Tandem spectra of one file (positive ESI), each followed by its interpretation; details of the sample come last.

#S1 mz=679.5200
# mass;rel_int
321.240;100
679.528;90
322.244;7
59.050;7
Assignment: Not annotated. Elutes at 447 s.

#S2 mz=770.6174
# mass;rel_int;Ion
262.253;100;C18H32N+
572.542;11;C38H70NO2+
59.050;11;C3H7O+
280.264;9;C18H34NO+
184.074;9;
95.086;8;C7H11+
250.253;8;C17H32N+
81.070;7;C6H9+
263.258;7;
121.101;7;
Assignment: Ion C44H84NO9+, likely [M+H]+ of C44H83NO9; structure open. (p = 0.97). Elutes at 448 s.

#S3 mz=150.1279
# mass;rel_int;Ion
150.128;100;C10H16N+ (precursor)
91.054;97;C7H7+ loss of C3H9N
67.030;68;
58.066;12;C3H8N+ loss of C7H8
109.076;11;
110.071;8;
111.079;7;
106.073;6;
108.068;5;
68.033;5;
Assignment: The ion is C10H16N+. Class: Benzene and substituted derivatives. (p = 1.00). Elutes at 448 s.

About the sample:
Species: Homo sapiens
MS platform: Q Exactive
Method: C18 positive ESI, Q Exactive
Extract: ethanol-water (9:1)
Clinical group: healthy
Material: feces
Study: Amerindians UrbanizationGradient
Keywords: feces, urine, skin, urban
Repository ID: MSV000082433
